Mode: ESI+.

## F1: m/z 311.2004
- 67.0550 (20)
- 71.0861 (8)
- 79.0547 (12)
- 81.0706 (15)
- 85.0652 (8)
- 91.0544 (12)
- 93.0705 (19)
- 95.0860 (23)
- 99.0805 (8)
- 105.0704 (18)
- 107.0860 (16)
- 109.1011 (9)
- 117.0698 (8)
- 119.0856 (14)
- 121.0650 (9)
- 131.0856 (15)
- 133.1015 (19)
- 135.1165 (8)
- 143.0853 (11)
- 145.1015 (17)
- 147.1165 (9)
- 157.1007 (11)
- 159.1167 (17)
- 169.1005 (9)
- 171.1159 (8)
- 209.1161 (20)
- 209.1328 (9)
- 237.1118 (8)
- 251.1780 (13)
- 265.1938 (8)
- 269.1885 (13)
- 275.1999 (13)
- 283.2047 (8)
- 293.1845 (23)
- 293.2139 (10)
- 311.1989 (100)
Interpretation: Composition C21H27O2+; not identified further. Energy setting: 27.5.
Peaks:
- m/z 67.0550 C5H7+
- m/z 71.0861 C5H11+
- m/z 79.0547 C6H7+
- m/z 81.0706 C6H9+
- m/z 85.0652 C5H9O+
- m/z 91.0544 C7H7+
- m/z 93.0705 C7H9+
- m/z 95.0860 C7H11+
- m/z 99.0805 C6H11O+
- m/z 105.0704 C8H9+
- m/z 107.0860 C8H11+
- m/z 109.1011 C8H13+
- m/z 117.0698 C9H9+
- m/z 119.0856 C9H11+
- m/z 121.0650 C8H9O+
- m/z 131.0856 C10H11+
- m/z 133.1015 C10H13+
- m/z 135.1165 C10H15+
- m/z 143.0853 C11H11+
- m/z 145.1015 C11H13+
- m/z 147.1165 C11H15+
- m/z 157.1007 C12H13+
- m/z 159.1167 C12H15+
- m/z 169.1005 C13H13+
- m/z 209.1328 C16H17+
- m/z 283.2047 C20H27O+ loss of CO
- m/z 311.1989 precursor

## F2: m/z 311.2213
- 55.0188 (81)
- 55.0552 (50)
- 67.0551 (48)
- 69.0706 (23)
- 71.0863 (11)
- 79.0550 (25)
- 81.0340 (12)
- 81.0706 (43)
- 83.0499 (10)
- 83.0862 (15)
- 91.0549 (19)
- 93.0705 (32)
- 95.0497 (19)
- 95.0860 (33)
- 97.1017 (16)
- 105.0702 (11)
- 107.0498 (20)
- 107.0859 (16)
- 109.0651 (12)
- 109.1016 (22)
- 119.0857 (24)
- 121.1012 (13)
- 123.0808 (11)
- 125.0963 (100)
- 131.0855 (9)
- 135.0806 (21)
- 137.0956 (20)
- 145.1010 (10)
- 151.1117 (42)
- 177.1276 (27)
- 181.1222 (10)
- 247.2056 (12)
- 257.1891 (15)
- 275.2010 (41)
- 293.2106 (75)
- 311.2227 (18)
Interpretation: Composition C18H31O4+; not identified further. Energy setting: 27.5.
Peaks:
- m/z 55.0188 C3H3O+
- m/z 55.0552 C4H7+
- m/z 67.0551 C5H7+
- m/z 69.0706 C5H9+
- m/z 71.0863 C5H11+
- m/z 79.0550 C6H7+
- m/z 81.0340 C5H5O+
- m/z 81.0706 C6H9+
- m/z 83.0499 C5H7O+
- m/z 83.0862 C6H11+
- m/z 91.0549 C7H7+
- m/z 93.0705 C7H9+
- m/z 95.0497 C6H7O+
- m/z 95.0860 C7H11+
- m/z 97.1017 C7H13+
- m/z 105.0702 C8H9+
- m/z 107.0498 C7H7O+
- m/z 107.0859 C8H11+
- m/z 109.0651 C7H9O+
- m/z 109.1016 C8H13+
- m/z 119.0857 C9H11+
- m/z 121.1012 C9H13+
- m/z 123.0808 C8H11O+
- m/z 125.0963 C8H13O+
- m/z 131.0855 C10H11+
- m/z 135.0806 C9H11O+
- m/z 137.0956 C9H13O+
- m/z 145.1010 C11H13+
- m/z 151.1117 C10H15O+
- m/z 177.1276 C12H17O+
- m/z 181.1222 C11H17O2+
- m/z 247.2056 C17H27O+ loss of CH2O2 + H2O
- m/z 257.1891 C18H25O+ loss of 3 H2O
- m/z 275.2010 C18H27O2+ loss of 2 H2O
- m/z 293.2106 C18H29O3+ loss of H2O
- m/z 311.2227 precursor

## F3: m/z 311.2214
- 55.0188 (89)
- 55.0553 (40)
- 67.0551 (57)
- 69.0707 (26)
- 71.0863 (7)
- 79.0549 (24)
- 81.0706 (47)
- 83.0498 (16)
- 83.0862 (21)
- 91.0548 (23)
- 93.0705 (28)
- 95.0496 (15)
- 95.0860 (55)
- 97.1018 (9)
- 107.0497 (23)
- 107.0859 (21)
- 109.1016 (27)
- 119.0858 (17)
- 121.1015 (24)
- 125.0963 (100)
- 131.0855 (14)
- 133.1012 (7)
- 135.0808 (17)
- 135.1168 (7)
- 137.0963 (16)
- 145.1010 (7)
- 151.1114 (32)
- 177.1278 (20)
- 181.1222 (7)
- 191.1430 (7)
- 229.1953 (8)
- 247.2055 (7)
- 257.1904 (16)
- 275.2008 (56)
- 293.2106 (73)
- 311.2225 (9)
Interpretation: Composition C18H31O4+; not identified further. Energy setting: 27.5.
Peaks:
- m/z 55.0188 C3H3O+
- m/z 55.0553 C4H7+
- m/z 67.0551 C5H7+
- m/z 69.0707 C5H9+
- m/z 71.0863 C5H11+
- m/z 79.0549 C6H7+
- m/z 81.0706 C6H9+
- m/z 83.0498 C5H7O+
- m/z 83.0862 C6H11+
- m/z 91.0548 C7H7+
- m/z 93.0705 C7H9+
- m/z 95.0496 C6H7O+
- m/z 95.0860 C7H11+
- m/z 97.1018 C7H13+
- m/z 107.0497 C7H7O+
- m/z 107.0859 C8H11+
- m/z 109.1016 C8H13+
- m/z 119.0858 C9H11+
- m/z 121.1015 C9H13+
- m/z 125.0963 C8H13O+
- m/z 131.0855 C10H11+
- m/z 133.1012 C10H13+
- m/z 135.0808 C9H11O+
- m/z 135.1168 C10H15+
- m/z 137.0963 C9H13O+
- m/z 145.1010 C11H13+
- m/z 151.1114 C10H15O+
- m/z 177.1278 C12H17O+
- m/z 181.1222 C11H17O2+
- m/z 191.1430 C13H19O+
- m/z 229.1953 C17H25+ loss of CH6O4
- m/z 247.2055 C17H27O+ loss of CH2O2 + H2O
- m/z 257.1904 C18H25O+ loss of 3 H2O
- m/z 275.2008 C18H27O2+ loss of 2 H2O
- m/z 293.2106 C18H29O3+ loss of H2O
- m/z 311.2225 precursor

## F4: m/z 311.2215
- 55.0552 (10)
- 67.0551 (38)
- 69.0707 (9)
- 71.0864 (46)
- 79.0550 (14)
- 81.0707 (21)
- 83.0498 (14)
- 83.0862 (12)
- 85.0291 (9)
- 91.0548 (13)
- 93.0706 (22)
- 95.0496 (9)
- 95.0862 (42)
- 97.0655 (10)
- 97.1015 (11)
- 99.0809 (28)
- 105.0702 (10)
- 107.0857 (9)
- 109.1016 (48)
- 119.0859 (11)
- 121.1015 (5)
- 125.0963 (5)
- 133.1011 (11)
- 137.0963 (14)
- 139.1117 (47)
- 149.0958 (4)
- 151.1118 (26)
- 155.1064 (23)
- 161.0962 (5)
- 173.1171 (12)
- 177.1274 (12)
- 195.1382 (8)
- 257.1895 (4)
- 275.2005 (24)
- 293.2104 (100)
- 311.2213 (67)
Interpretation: Level 3: related to FA 18:3;O, with +O (+15.9949 Da). 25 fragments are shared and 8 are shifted. Likely C18H30O4, observed as [M+H]+. Treat the relationship as a lead only. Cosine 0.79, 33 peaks. Energy setting: 27.5.
Peaks:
- m/z 55.0552 C4H7+
- m/z 67.0551 C5H7+
- m/z 69.0707 C5H9+
- m/z 71.0864 C5H11+
- m/z 79.0550 C6H7+
- m/z 81.0707 C6H9+
- m/z 83.0498 C5H7O+
- m/z 83.0862 C6H11+
- m/z 91.0548 C7H7+
- m/z 93.0706 C7H9+
- m/z 95.0496 C6H7O+
- m/z 95.0862 C7H11+
- m/z 97.0655 C6H9O+
- m/z 97.1015 C7H13+
- m/z 99.0809 C6H11O+
- m/z 105.0702 C8H9+
- m/z 107.0857 C8H11+
- m/z 109.1016 C8H13+
- m/z 119.0859 C9H11+
- m/z 121.1015 C9H13+
- m/z 125.0963 C8H13O+
- m/z 133.1011 C10H13+
- m/z 137.0963 C9H13O+
- m/z 139.1117 C9H15O+
- m/z 149.0958 C10H13O+
- m/z 151.1118 C10H15O+
- m/z 161.0962 C11H13O+
- m/z 177.1274 C12H17O+
- m/z 195.1382 C12H19O2+
- m/z 293.2104 C18H29O3+ loss of H2O
- m/z 311.2213 precursor

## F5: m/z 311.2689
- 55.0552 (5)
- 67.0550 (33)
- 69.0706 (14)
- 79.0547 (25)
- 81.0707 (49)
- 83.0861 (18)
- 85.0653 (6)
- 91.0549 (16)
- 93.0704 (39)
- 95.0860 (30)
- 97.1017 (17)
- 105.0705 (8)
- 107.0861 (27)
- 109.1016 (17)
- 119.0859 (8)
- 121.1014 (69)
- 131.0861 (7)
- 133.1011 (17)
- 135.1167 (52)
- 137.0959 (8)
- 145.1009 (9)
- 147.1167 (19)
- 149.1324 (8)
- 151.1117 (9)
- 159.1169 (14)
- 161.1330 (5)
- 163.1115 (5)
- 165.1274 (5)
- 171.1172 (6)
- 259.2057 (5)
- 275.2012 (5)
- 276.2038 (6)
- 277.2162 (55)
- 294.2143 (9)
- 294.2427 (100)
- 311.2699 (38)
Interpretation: Best ion formula, uncertain: C18H35N2O2+. Energy setting: 27.5.
Peaks:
- m/z 55.0552 C4H7+
- m/z 67.0550 C5H7+
- m/z 69.0706 C5H9+
- m/z 79.0547 C6H7+
- m/z 81.0707 C6H9+
- m/z 83.0861 C6H11+
- m/z 85.0653 C5H9O+
- m/z 91.0549 C7H7+
- m/z 93.0704 C7H9+
- m/z 95.0860 C7H11+
- m/z 97.1017 C7H13+
- m/z 105.0705 C8H9+
- m/z 107.0861 C8H11+
- m/z 109.1016 C8H13+
- m/z 119.0859 C9H11+
- m/z 121.1014 C9H13+
- m/z 131.0861 C10H11+
- m/z 133.1011 C10H13+
- m/z 135.1167 C10H15+
- m/z 137.0959 C9H13O+
- m/z 145.1009 C11H13+
- m/z 147.1167 C11H15+
- m/z 149.1324 C11H17+
- m/z 151.1117 C10H15O+
- m/z 159.1169 C12H15+
- m/z 161.1330 C12H17+
- m/z 163.1115 C11H15O+
- m/z 165.1274 C11H17O+
- m/z 171.1172 C13H15+
- m/z 294.2427 C18H32NO2+ loss of NH3
- m/z 311.2699 precursor

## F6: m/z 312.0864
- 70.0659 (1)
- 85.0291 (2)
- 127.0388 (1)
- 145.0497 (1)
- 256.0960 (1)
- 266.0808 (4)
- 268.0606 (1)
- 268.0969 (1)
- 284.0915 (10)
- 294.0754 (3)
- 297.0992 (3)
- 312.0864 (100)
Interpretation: Composition C17H14NO5+; not identified further. Energy setting: 27.5.
Peaks:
- m/z 85.0291 C4H5O2+
- m/z 127.0388 C6H7O3+
- m/z 256.0960 C15H14NO3+ loss of C2O2
- m/z 266.0808 C16H12NO3+ loss of CH2O2
- m/z 268.0606 C15H10NO4+ loss of C2H4O
- m/z 268.0969 C16H14NO3+ loss of CO2
- m/z 284.0915 C16H14NO4+ loss of CO
- m/z 294.0754 C17H12NO4+ loss of H2O
- m/z 312.0864 precursor

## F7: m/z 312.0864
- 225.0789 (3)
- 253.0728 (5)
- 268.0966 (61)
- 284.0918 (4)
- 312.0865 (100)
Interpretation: Best ion formula, uncertain: C17H14NO5+. Energy setting: 27.5.
Peaks:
- m/z 268.0966 C16H14NO3+ loss of CO2
- m/z 284.0918 C16H14NO4+ loss of CO
- m/z 312.0865 precursor

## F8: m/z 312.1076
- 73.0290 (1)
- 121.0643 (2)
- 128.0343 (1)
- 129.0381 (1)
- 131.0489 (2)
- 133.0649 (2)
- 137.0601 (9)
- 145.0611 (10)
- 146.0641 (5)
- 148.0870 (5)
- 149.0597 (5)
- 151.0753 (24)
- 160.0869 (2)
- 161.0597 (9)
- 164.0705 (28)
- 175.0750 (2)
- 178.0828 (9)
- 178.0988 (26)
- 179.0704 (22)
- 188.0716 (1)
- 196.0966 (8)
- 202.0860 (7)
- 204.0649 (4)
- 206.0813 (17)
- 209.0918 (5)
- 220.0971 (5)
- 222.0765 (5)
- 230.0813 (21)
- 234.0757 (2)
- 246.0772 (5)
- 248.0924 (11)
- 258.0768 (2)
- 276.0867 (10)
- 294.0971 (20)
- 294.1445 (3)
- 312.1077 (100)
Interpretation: C14H18NO7+; most likely C14H17NO7 as [M+H]+. No structure assigned. Energy setting: 27.5.
Peaks:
- m/z 73.0290 C3H5O2+
- m/z 121.0643 C8H9O+
- m/z 128.0343 C5H6NO3+
- m/z 131.0489 C9H7O+
- m/z 133.0649 C9H9O+
- m/z 137.0601 C8H9O2+
- m/z 149.0597 C9H9O2+
- m/z 151.0753 C9H11O2+
- m/z 161.0597 C10H9O2+
- m/z 164.0705 C9H10NO2+
- m/z 175.0750 C11H11O2+
- m/z 178.0988 C11H14O2+•
- m/z 179.0704 C10H11O3+
- m/z 188.0716 C11H10NO2+
- m/z 196.0966 C10H14NO3+
- m/z 202.0860 C12H12NO2+
- m/z 204.0649 C11H10NO3+
- m/z 206.0813 C11H12NO3+
- m/z 220.0971 C12H14NO3+ loss of C2H4O4
- m/z 222.0765 C11H12NO4+ loss of C3H6O3
- m/z 230.0813 C13H12NO3+ loss of CH6O4
- m/z 234.0757 C12H12NO4+ loss of C2H6O3
- m/z 246.0772 C13H12NO4+ loss of CH6O3
- m/z 248.0924 C13H14NO4+ loss of CH2O2 + H2O
- m/z 258.0768 C14H12NO4+ loss of 3 H2O
- m/z 276.0867 C14H14NO5+ loss of 2 H2O
- m/z 294.0971 C14H16NO6+ loss of H2O
- m/z 312.1077 precursor
Candidates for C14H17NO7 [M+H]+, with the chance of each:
- 15% O=C(O)CCC(NC(Cc1ccc(O)cc1)C(=O)O)C(=O)O
- 85% not listed

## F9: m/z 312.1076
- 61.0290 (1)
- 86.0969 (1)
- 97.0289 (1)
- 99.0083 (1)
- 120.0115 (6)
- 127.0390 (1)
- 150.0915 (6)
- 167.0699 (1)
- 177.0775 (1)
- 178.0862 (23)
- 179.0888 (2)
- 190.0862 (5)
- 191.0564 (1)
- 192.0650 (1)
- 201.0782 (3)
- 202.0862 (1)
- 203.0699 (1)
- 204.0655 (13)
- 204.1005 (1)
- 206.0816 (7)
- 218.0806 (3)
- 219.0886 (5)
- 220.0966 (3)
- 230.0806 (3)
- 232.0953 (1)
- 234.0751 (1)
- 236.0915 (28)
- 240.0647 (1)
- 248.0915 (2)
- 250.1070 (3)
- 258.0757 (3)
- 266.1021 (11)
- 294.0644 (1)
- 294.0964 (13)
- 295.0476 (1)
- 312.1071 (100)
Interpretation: C14H18NO7+; most likely C14H17NO7 as [M+H]+. No structure assigned. Energy setting: 27.5.
Peaks:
- m/z 86.0969 C5H12N+
- m/z 150.0915 C9H12NO+
- m/z 178.0862 C10H12NO2+
- m/z 190.0862 C11H12NO2+
- m/z 201.0782 C12H11NO2+•
- m/z 202.0862 C12H12NO2+
- m/z 203.0699 C12H11O3+
- m/z 204.0655 C11H10NO3+
- m/z 206.0816 C11H12NO3+
- m/z 218.0806 C12H12NO3+ loss of C2H6O4
- m/z 219.0886 C12H13NO3+•
- m/z 220.0966 C12H14NO3+ loss of C2H4O4
- m/z 230.0806 C13H12NO3+ loss of CH6O4
- m/z 236.0915 C12H14NO4+ loss of C2H4O3
- m/z 248.0915 C13H14NO4+ loss of CH2O2 + H2O
- m/z 250.1070 C13H16NO4+ loss of CH2O3
- m/z 258.0757 C14H12NO4+ loss of 3 H2O
- m/z 266.1021 C13H16NO5+ loss of CH2O2
- m/z 294.0964 C14H16NO6+ loss of H2O
- m/z 312.1071 precursor

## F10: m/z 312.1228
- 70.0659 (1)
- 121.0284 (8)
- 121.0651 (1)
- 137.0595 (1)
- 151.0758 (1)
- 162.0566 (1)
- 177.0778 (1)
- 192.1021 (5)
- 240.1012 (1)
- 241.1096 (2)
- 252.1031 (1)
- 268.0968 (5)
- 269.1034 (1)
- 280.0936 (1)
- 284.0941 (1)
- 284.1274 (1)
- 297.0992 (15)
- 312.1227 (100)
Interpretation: Composition C18H18NO4+; not identified further. Energy setting: 27.5.
Peaks:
- m/z 70.0659 C4H8N+
- m/z 121.0284 C7H5O2+
- m/z 121.0651 C8H9O+
- m/z 137.0595 C8H9O2+
- m/z 151.0758 C9H11O2+
- m/z 192.1021 C11H14NO2+
- m/z 240.1012 C15H14NO2+ loss of C3H4O2
- m/z 241.1096 C15H15NO2+•
- m/z 252.1031 C16H14NO2+ loss of C2H4O2
- m/z 268.0968 C16H14NO3+ loss of C2H4O
- m/z 284.1274 C17H18NO3+ loss of CO
- m/z 297.0992 C17H15NO4+•
- m/z 312.1227 precursor

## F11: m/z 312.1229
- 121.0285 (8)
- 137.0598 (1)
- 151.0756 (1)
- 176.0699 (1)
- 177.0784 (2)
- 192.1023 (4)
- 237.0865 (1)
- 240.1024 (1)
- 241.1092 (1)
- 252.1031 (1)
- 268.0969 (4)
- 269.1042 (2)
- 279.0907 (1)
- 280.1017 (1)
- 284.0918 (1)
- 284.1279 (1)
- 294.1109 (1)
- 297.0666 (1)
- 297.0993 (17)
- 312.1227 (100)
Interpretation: Composition C18H18NO4+; not identified further. Energy setting: 27.5.
Peaks:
- m/z 121.0285 C7H5O2+
- m/z 137.0598 C8H9O2+
- m/z 151.0756 C9H11O2+
- m/z 176.0699 C10H10NO2+
- m/z 177.0784 C10H11NO2+•
- m/z 192.1023 C11H14NO2+
- m/z 240.1024 C15H14NO2+ loss of C3H4O2
- m/z 252.1031 C16H14NO2+ loss of C2H4O2
- m/z 268.0969 C16H14NO3+ loss of C2H4O
- m/z 269.1042 C16H15NO3+•
- m/z 284.0918 C16H14NO4+ loss of C2H4
- m/z 284.1279 C17H18NO3+ loss of CO
- m/z 297.0993 C17H15NO4+•
- m/z 312.1227 precursor

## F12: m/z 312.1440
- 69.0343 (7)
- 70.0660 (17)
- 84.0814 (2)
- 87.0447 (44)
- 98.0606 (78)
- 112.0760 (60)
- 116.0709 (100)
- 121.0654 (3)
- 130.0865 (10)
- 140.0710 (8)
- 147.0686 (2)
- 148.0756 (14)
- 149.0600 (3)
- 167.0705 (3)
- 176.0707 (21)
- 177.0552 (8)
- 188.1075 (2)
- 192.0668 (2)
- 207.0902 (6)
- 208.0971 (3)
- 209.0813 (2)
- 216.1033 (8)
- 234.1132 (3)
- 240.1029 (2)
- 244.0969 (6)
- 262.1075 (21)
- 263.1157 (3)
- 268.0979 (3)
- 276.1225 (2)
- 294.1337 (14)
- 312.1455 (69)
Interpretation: C15H22NO6+; most likely C15H21NO6 as [M+H]+. No structure assigned. Energy setting: 27.5.
Peaks:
- m/z 69.0343 C4H5O+
- m/z 70.0660 C4H8N+
- m/z 87.0447 C4H7O2+
- m/z 98.0606 C5H8NO+
- m/z 112.0760 C6H10NO+
- m/z 116.0709 C5H10NO2+
- m/z 130.0865 C6H12NO2+
- m/z 140.0710 C7H10NO2+
- m/z 148.0756 C9H10NO+
- m/z 176.0707 C10H10NO2+
- m/z 177.0552 C10H9O3+
- m/z 244.0969 C14H14NO3+ loss of CH8O3
- m/z 262.1075 C14H16NO4+ loss of CH6O2
- m/z 294.1337 C15H20NO5+ loss of H2O
- m/z 312.1455 precursor

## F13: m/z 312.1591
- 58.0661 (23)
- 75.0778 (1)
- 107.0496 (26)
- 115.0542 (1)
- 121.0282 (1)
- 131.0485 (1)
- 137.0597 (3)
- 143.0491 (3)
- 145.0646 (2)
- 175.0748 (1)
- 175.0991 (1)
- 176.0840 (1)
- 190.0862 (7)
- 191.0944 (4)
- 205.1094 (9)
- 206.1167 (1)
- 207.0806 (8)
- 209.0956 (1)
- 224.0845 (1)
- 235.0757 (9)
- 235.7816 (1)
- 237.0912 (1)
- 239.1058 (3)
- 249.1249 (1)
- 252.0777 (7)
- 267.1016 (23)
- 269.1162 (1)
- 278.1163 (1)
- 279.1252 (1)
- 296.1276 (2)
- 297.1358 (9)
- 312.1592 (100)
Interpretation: Composition C19H22NO3+; not identified further. Energy setting: 27.5.
Peaks:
- m/z 58.0661 C3H8N+
- m/z 107.0496 C7H7O+
- m/z 137.0597 C8H9O2+
- m/z 143.0491 C10H7O+
- m/z 145.0646 C10H9O+
- m/z 190.0862 C11H12NO2+
- m/z 191.0944 C11H13NO2+•
- m/z 205.1094 C12H15NO2+•
- m/z 207.0806 C15H11O+
- m/z 209.0956 C15H13O+
- m/z 235.0757 C16H11O2+ loss of C3H11NO
- m/z 237.0912 C16H13O2+ loss of C3H9NO
- m/z 239.1058 C16H15O2+ loss of C3H7NO
- m/z 252.0777 C16H12O3+•
- m/z 267.1016 C17H15O3+ loss of C2H7N
- m/z 296.1276 C18H18NO3+ loss of CH4
- m/z 297.1358 C18H19NO3+•
- m/z 312.1592 precursor
Candidates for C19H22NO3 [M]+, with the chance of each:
- 34% COc1cc2c(cc1O)C(Cc1ccc(O)cc1)[N+](C)(C)C=C2
- 4% Quettamine ion, COc1ccc2c3c1OC(c1ccc(O)cc1)C3[N+](C)(C)CC2
- 62% not listed

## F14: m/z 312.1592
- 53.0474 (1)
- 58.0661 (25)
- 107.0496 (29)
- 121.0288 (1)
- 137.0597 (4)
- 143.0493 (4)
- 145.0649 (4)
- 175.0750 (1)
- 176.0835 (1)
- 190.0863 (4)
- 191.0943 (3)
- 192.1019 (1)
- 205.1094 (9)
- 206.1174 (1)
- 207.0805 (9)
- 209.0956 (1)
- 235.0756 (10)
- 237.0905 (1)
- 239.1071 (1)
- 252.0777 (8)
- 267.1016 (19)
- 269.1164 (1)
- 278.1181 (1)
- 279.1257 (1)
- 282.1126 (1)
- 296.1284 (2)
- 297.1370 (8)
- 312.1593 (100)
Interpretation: Composition C19H22NO3+; not identified further. Energy setting: 27.5.
Peaks:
- m/z 58.0661 C3H8N+
- m/z 107.0496 C7H7O+
- m/z 121.0288 C7H5O2+
- m/z 137.0597 C8H9O2+
- m/z 143.0493 C10H7O+
- m/z 145.0649 C10H9O+
- m/z 190.0863 C11H12NO2+
- m/z 191.0943 C11H13NO2+•
- m/z 205.1094 C12H15NO2+•
- m/z 207.0805 C15H11O+
- m/z 235.0756 C16H11O2+ loss of C3H11NO
- m/z 239.1071 C16H15O2+ loss of C3H7NO
- m/z 252.0777 C16H12O3+•
- m/z 267.1016 C17H15O3+ loss of C2H7N
- m/z 269.1164 C17H17O3+ loss of C2H5N
- m/z 282.1126 C17H16NO3+ loss of C2H6
- m/z 296.1284 C18H18NO3+ loss of CH4
- m/z 297.1370 C18H19NO3+•
- m/z 312.1593 precursor
Candidates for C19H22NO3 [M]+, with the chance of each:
- 34% COc1cc2c(cc1O)C(Cc1ccc(O)cc1)[N+](C)(C)C=C2
- 4% Quettamine ion, COc1ccc2c3c1OC(c1ccc(O)cc1)C3[N+](C)(C)CC2
- 62% not listed

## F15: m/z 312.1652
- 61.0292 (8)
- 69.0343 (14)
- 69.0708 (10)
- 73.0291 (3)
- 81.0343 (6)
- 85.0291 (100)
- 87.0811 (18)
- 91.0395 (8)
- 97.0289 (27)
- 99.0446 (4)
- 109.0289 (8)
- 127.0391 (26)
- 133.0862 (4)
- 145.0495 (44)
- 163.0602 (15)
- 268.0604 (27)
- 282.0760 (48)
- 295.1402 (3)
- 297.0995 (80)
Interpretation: C12H26NO8+; most likely C12H22O8 as [M+NH4]+. No structure assigned. Energy setting: 27.5.
Peaks:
- m/z 61.0292 C2H5O2+
- m/z 69.0343 C4H5O+
- m/z 69.0708 C5H9+
- m/z 81.0343 C5H5O+
- m/z 85.0291 C4H5O2+
- m/z 87.0811 C5H11O+
- m/z 91.0395 C3H7O3+
- m/z 97.0289 C5H5O2+
- m/z 99.0446 C5H7O2+
- m/z 109.0289 C6H5O2+
- m/z 127.0391 C6H7O3+
- m/z 145.0495 C6H9O4+
- m/z 163.0602 C6H11O5+

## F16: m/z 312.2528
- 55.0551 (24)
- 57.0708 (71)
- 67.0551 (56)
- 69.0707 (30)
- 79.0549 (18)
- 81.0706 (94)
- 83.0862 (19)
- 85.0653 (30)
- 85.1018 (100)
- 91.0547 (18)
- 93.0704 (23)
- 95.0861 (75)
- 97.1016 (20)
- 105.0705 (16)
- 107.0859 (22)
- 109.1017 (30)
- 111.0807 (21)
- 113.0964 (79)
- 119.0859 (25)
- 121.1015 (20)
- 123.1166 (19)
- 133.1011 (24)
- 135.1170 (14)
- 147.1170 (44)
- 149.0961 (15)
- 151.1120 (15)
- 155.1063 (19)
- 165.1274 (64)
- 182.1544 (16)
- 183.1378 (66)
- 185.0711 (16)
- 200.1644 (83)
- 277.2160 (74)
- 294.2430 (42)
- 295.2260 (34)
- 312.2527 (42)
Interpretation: Composition C18H34NO3+; not identified further. Energy setting: 27.5.
Peaks:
- m/z 55.0551 C4H7+
- m/z 57.0708 C4H9+
- m/z 67.0551 C5H7+
- m/z 69.0707 C5H9+
- m/z 79.0549 C6H7+
- m/z 81.0706 C6H9+
- m/z 83.0862 C6H11+
- m/z 85.0653 C5H9O+
- m/z 85.1018 C6H13+
- m/z 91.0547 C7H7+
- m/z 93.0704 C7H9+
- m/z 95.0861 C7H11+
- m/z 97.1016 C7H13+
- m/z 105.0705 C8H9+
- m/z 107.0859 C8H11+
- m/z 109.1017 C8H13+
- m/z 111.0807 C7H11O+
- m/z 113.0964 C7H13O+
- m/z 119.0859 C9H11+
- m/z 121.1015 C9H13+
- m/z 123.1166 C9H15+
- m/z 133.1011 C10H13+
- m/z 135.1170 C10H15+
- m/z 147.1170 C11H15+
- m/z 149.0961 C10H13O+
- m/z 151.1120 C10H15O+
- m/z 155.1063 C9H15O2+
- m/z 165.1274 C11H17O+
- m/z 182.1544 C11H20NO+
- m/z 183.1378 C11H19O2+
- m/z 200.1644 C11H22NO2+
- m/z 277.2160 C18H29O2+ loss of H2O + NH3
- m/z 294.2430 C18H32NO2+ loss of H2O
- m/z 295.2260 C18H31O3+ loss of NH3
- m/z 312.2527 precursor

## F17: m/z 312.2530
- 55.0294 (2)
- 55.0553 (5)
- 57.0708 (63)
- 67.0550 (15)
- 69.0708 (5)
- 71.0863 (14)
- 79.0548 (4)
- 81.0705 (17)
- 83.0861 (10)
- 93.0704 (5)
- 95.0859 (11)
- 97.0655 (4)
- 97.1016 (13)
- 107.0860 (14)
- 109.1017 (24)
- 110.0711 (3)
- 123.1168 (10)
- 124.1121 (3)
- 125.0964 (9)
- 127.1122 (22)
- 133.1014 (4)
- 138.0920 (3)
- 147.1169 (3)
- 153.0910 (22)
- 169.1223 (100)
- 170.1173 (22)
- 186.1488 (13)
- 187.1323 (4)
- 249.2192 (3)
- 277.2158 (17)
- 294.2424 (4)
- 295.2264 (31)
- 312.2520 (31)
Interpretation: Composition C18H34NO3+; not identified further. Energy setting: 27.5.
Peaks:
- m/z 55.0553 C4H7+
- m/z 57.0708 C4H9+
- m/z 67.0550 C5H7+
- m/z 69.0708 C5H9+
- m/z 71.0863 C5H11+
- m/z 79.0548 C6H7+
- m/z 81.0705 C6H9+
- m/z 83.0861 C6H11+
- m/z 93.0704 C7H9+
- m/z 95.0859 C7H11+
- m/z 97.1016 C7H13+
- m/z 107.0860 C8H11+
- m/z 109.1017 C8H13+
- m/z 123.1168 C9H15+
- m/z 125.0964 C8H13O+
- m/z 127.1122 C8H15O+
- m/z 133.1014 C10H13+
- m/z 153.0910 C9H13O2+
- m/z 169.1223 C10H17O2+
- m/z 170.1173 C9H16NO2+
- m/z 186.1488 C10H20NO2+
- m/z 277.2158 C18H29O2+ loss of H2O + NH3
- m/z 294.2424 C18H32NO2+ loss of H2O
- m/z 295.2264 C18H31O3+ loss of NH3
- m/z 312.2520 precursor

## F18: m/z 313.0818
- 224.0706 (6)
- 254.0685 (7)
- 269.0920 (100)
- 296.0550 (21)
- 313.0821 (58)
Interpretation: C16H13N2O5+; most likely C16H12N2O5 as [M+H]+. No structure assigned. Energy setting: 27.5.
Peaks:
- m/z 224.0706 C14H10NO2+ loss of C2H3NO3
- m/z 269.0920 C15H13N2O3+ loss of CO2
- m/z 296.0550 C16H10NO5+ loss of NH3
- m/z 313.0821 precursor

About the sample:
Source given for the study: Coptis chinensis
Acquired on: Q Exactive
Title: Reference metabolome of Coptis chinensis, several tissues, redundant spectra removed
